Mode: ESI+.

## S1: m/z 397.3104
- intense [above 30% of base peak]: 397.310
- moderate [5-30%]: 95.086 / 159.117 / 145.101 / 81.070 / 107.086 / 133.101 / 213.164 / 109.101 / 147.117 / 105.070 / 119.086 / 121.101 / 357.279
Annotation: Composition C27H41O2+; not identified further. Likely class: Steroids and steroid derivatives. Retention time: 5.0 min.
Peak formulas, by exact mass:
  81.070 C6H9+
  95.086 C7H11+
  105.070 C8H9+
  107.086 C8H11+
  109.101 C8H13+
  119.086 C9H11+
  133.101 C10H13+
  145.101 C11H13+
  147.117 C11H15+
  159.117 C12H15+
  213.164 C16H21+
  357.279 C24H37O2+
  397.310 C27H41O2+ precursor

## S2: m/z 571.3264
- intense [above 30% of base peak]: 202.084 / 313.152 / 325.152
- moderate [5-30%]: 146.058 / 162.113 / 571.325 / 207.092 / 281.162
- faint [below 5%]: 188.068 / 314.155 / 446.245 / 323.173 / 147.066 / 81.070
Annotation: Unknown. Retention time: 4.8 min.

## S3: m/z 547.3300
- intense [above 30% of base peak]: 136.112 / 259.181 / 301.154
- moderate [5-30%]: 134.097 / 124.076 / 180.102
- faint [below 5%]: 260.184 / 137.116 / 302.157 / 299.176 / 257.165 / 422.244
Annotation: C32H43N4O4+; most likely C32H42N4O4 as [M+H]+. No structure assigned. Likely class: Tetrapyrroles and derivatives. Retention time: 5.0 min.
Peak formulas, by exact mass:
  124.076 C7H10NO+
  134.097 C9H12N+
  136.112 C9H14N+
  180.102 C10H14NO2+
  259.181 C16H23N2O+
  301.154 C17H21N2O3+

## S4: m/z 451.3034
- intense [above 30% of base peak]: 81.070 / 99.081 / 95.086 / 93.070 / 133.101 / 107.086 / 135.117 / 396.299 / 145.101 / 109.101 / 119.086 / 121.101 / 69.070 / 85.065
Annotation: Composition C26H43O6+; not identified further. Retention time: 4.8 min.
Peak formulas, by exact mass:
  69.070 C5H9+
  81.070 C6H9+
  85.065 C5H9O+
  93.070 C7H9+
  95.086 C7H11+
  99.081 C6H11O+
  107.086 C8H11+
  109.101 C8H13+
  119.086 C9H11+
  133.101 C10H13+
  135.117 C10H15+
  145.101 C11H13+

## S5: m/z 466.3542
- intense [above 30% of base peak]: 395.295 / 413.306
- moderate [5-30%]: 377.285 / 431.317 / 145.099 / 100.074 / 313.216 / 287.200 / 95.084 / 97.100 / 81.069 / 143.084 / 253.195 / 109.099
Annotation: C27H48NO5+; most likely C27H44O5 as [M+NH4]+. No structure assigned. Likely class: Steroids and steroid derivatives. Retention time: 4.8 min.
Peak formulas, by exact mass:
  253.195 C19H25+
  377.285 C27H37O+
  395.295 C27H39O2+
  413.306 C27H41O3+
  431.317 C27H43O4+

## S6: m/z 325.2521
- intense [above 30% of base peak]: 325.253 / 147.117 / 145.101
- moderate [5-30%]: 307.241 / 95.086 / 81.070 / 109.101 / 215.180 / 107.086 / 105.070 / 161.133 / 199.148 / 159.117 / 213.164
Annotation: Composition C23H33O+; not identified further. Retention time: 4.8 min.
Peak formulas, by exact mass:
  81.070 C6H9+
  95.086 C7H11+
  105.070 C8H9+
  107.086 C8H11+
  109.101 C8H13+
  145.101 C11H13+
  147.117 C11H15+
  159.117 C12H15+
  161.133 C12H17+
  199.148 C15H19+
  213.164 C16H21+
  215.180 C16H23+
  307.241 C23H31+
  325.253 C23H33O+ precursor

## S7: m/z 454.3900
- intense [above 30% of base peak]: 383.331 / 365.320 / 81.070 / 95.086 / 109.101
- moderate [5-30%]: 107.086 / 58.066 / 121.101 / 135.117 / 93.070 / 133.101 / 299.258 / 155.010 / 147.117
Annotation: Composition C27H52NO4+; not identified further. Likely class: Steroids and steroid derivatives. Retention time: 5.0 min.
Peak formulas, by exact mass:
  81.070 C6H9+
  93.070 C7H9+
  95.086 C7H11+
  107.086 C8H11+
  109.101 C8H13+
  133.101 C10H13+
  135.117 C10H15+
  147.117 C11H15+
  299.258 C18H35O3+
  365.320 C27H41+
  383.331 C27H43O+

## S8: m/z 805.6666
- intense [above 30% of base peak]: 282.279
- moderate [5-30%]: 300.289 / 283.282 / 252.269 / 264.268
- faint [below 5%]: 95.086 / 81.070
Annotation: Unassigned. Retention time: 5.1 min.

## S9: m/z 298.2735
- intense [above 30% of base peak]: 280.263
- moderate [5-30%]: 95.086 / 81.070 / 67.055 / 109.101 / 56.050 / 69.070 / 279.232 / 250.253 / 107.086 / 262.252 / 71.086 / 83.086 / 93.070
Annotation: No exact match. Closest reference: SPB 17:1;O2 ([M+H]+ 286.2741), shifted by +12.0000 (+C). (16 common, 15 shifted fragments) Ion C18H36NO2+, neutral C18H35NO2. The link is tentative. Retention time: 4.8 min.
Peak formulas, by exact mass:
  56.050 C3H6N+
  67.055 C5H7+
  69.070 C5H9+
  71.086 C5H11+
  81.070 C6H9+
  83.086 C6H11+
  93.070 C7H9+
  95.086 C7H11+
  107.086 C8H11+
  109.101 C8H13+
  250.253 C17H32N+
  262.252 C18H32N+
  280.263 C18H34NO+

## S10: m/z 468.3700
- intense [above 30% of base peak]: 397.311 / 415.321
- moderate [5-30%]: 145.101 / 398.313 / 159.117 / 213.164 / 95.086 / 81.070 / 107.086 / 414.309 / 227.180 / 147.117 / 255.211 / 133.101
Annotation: Neutral formula C27H46O5 ([M+NH4]+); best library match trihydroxycholestanoic acid, SMILES CC(CCCC(C)C1CCC2C3C(O)CC4CC(O)CCC4(C)C3CC(O)C12C)C(=O)O. Belongs to Lipids and lipid-like molecules > Steroids and steroid derivatives. Retention time: 5.0 min.
Peak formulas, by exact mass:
  81.070 C6H9+
  95.086 C7H11+
  107.086 C8H11+
  133.101 C10H13+
  145.101 C11H13+
  147.117 C11H15+
  159.117 C12H15+
  213.164 C16H21+
  227.180 C17H23+
  255.211 C19H27+
  397.311 C27H41O2+
  415.321 C27H43O3+

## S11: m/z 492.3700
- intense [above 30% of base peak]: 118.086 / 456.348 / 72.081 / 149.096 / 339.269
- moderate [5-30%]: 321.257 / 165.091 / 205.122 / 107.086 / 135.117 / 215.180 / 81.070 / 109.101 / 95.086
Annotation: Val-UDCA, CC(C)C(NC(=O)CCC(C)C1CCC2C3C(O)CC4CC(O)CCC4(C)C3CCC12C)C(=O)O or a close isomer (C29H49NO5, [M+H]+). Likely class: Steroids and steroid derivatives. Retention time: 4.9 min.
Peak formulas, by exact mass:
  72.081 C4H10N+
  81.070 C6H9+
  95.086 C7H11+
  107.086 C8H11+
  109.101 C8H13+
  118.086 C5H12NO2+
  135.117 C10H15+
  149.096 C10H13O+
  165.091 C10H13O2+
  205.122 C13H17O2+
  215.180 C16H23+
  456.348 C29H46NO3+

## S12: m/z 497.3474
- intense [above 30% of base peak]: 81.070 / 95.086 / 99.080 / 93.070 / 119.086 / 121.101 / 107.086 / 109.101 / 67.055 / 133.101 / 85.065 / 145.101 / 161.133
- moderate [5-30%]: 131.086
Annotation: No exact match. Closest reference: Panuosterone, CC(C)C(C)(O)CC(O)C(C)(O)C1CCC2(O)C3=CC(=O)C4CC(O)C(O)CC4(C)C3CCC12C ([M+H]+ 495.3316), shifted by +2.0157 (+H2). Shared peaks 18, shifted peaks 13. That gives C28H48O7 ([M+H]+). The formula is firmer than the structure. Retention time: 4.7 min.
Peak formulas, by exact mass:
  67.055 C5H7+
  81.070 C6H9+
  93.070 C7H9+
  95.086 C7H11+
  99.080 C6H11O+
  107.086 C8H11+
  109.101 C8H13+
  119.086 C9H11+
  131.086 C10H11+
  133.101 C10H13+
  145.101 C11H13+
  161.133 C12H17+

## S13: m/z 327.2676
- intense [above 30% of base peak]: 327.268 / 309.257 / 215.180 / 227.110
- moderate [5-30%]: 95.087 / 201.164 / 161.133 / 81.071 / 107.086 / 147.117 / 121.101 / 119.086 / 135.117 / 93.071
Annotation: Composition C23H35O+; not identified further. Likely class: Steroids and steroid derivatives. May be an in-source fragment. Retention time: 4.8 min.
Peak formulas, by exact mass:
  107.086 C8H11+
  119.086 C9H11+
  135.117 C10H15+
  147.117 C11H15+
  161.133 C12H17+
  201.164 C15H21+
  215.180 C16H23+
  309.257 C23H33+
  327.268 C23H35O+ precursor

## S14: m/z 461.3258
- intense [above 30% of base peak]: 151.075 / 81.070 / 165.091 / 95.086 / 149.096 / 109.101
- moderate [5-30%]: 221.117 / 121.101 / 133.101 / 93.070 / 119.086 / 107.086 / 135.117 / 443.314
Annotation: Composition C28H45O5+; not identified further. Retention time: 5.0 min.
Peak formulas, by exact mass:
  81.070 C6H9+
  93.070 C7H9+
  95.086 C7H11+
  107.086 C8H11+
  109.101 C8H13+
  119.086 C9H11+
  133.101 C10H13+
  135.117 C10H15+
  149.096 C10H13O+
  151.075 C9H11O2+
  165.091 C10H13O2+
  221.117 C13H17O3+
  443.314 C28H43O4+

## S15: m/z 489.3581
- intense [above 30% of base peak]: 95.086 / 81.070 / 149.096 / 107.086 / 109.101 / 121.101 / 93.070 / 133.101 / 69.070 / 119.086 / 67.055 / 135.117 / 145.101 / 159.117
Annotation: Composition C30H49O5+; not identified further. Retention time: 5.0 min.
Peak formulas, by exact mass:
  67.055 C5H7+
  69.070 C5H9+
  81.070 C6H9+
  93.070 C7H9+
  95.086 C7H11+
  107.086 C8H11+
  109.101 C8H13+
  119.086 C9H11+
  133.101 C10H13+
  135.117 C10H15+
  145.101 C11H13+
  149.096 C10H13O+
  159.117 C12H15+

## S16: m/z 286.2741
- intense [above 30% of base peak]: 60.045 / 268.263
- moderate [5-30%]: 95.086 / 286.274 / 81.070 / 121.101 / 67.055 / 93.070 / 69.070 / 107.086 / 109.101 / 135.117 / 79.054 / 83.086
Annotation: C17H36NO2+; most likely C17H35NO2 as [M+H]+. No structure assigned. Retention time: 4.8 min.
Peak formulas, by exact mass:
  60.045 C2H6NO+
  67.055 C5H7+
  69.070 C5H9+
  79.054 C6H7+
  81.070 C6H9+
  83.086 C6H11+
  93.070 C7H9+
  95.086 C7H11+
  107.086 C8H11+
  109.101 C8H13+
  135.117 C10H15+
  268.263 C17H34NO+
  286.274 C17H36NO2+ precursor

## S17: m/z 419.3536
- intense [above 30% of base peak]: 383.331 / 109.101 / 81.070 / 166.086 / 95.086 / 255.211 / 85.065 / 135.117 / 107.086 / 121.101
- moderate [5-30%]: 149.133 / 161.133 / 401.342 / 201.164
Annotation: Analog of Panaxadiol (CC1(C)CCCC(C)(C2CCC3(C)C2C(O)CC2C4(C)CCC(O)C(C)(C)C4CCC23C)O1); mass difference -42.0470, -C3H6. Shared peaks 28, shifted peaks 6. Formula C27H46O3, [M+H]+. The formula is firmer than the structure. Retention time: 4.9 min.
Peak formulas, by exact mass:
  81.070 C6H9+
  85.065 C5H9O+
  95.086 C7H11+
  107.086 C8H11+
  109.101 C8H13+
  135.117 C10H15+
  149.133 C11H17+
  161.133 C12H17+
  201.164 C15H21+
  383.331 C27H43O+
  401.342 C27H45O2+

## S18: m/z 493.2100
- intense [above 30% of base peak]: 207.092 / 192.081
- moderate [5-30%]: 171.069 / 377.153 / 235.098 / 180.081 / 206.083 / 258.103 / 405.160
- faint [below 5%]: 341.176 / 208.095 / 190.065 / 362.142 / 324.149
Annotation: C26H29ClN6O2, [M+H]+, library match (level 2). SMILES CCCCc1nc(Cl)c(COC(=O)CCC)n1Cc1ccc(-c2ccccc2-c2nnn[nH]2)cc1. Retention time: 5.0 min.
Peak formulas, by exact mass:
  171.069 C8H12ClN2+
  180.081 C13H10N+
  190.065 C14H8N+
  192.081 C14H10N+
  207.092 C14H11N2+
  235.098 C14H11N4+
  258.103 C17H12N3+
  362.142 C22H21ClN3+
  377.153 C22H22ClN4+
  405.160 C22H22ClN6+

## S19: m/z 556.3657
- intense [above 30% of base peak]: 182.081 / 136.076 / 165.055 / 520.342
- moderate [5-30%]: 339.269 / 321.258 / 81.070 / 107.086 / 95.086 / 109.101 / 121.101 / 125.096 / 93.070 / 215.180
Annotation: Tyr-DCA, CC(CCC(=O)NC(Cc1ccc(O)cc1)C(=O)O)C1CCC2C3CCC4CC(O)CCC4(C)C3CC(O)C12C or a close isomer (C33H49NO6, [M+H]+). Likely class: Steroids and steroid derivatives. Retention time: 4.7 min.
Possible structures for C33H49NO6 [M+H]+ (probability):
  Tyr-DCA, CC(CCC(=O)NC(Cc1ccc(O)cc1)C(=O)O)C1CCC2C3CCC4CC(O)CCC4(C)C3CC(O)C12C: 0.43
  Tyr-CDCA, CC(CCC(=O)NC(Cc1ccc(O)cc1)C(=O)O)C1CCC2C3C(O)CC4CC(O)CCC4(C)C3CCC12C: 0.08
  none of these: 0.49
Peak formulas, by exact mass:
  81.070 C6H9+
  93.070 C7H9+
  95.086 C7H11+
  107.086 C8H11+
  109.101 C8H13+
  125.096 C8H13O+
  136.076 C8H10NO+
  165.055 C9H9O3+
  182.081 C9H12NO3+
  215.180 C16H23+
  321.258 C24H33+
  339.269 C24H35O+
  520.342 C33H46NO4+

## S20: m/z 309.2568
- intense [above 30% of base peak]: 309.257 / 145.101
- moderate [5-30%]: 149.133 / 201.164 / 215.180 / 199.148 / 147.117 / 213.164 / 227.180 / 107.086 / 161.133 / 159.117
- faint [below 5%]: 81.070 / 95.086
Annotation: Composition C23H33+; not identified further. May be an in-source fragment. Retention time: 4.7 min.
Peak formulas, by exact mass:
  81.070 C6H9+
  95.086 C7H11+
  107.086 C8H11+
  145.101 C11H13+
  147.117 C11H15+
  149.133 C11H17+
  159.117 C12H15+
  161.133 C12H17+
  199.148 C15H19+
  201.164 C15H21+
  213.164 C16H21+
  215.180 C16H23+
  227.180 C17H23+
  309.257 C23H33+ precursor

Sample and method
Source: Homo sapiens
Instrument: Q Exactive
Study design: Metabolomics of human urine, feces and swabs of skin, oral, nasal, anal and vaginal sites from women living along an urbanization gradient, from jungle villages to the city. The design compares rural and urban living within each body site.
Extract: ethanol-water (9:1)
Material: feces
Method: C18 positive ESI, Q Exactive
Clinical group: healthy
Project: Amerindians UrbanizationGradient
MassIVE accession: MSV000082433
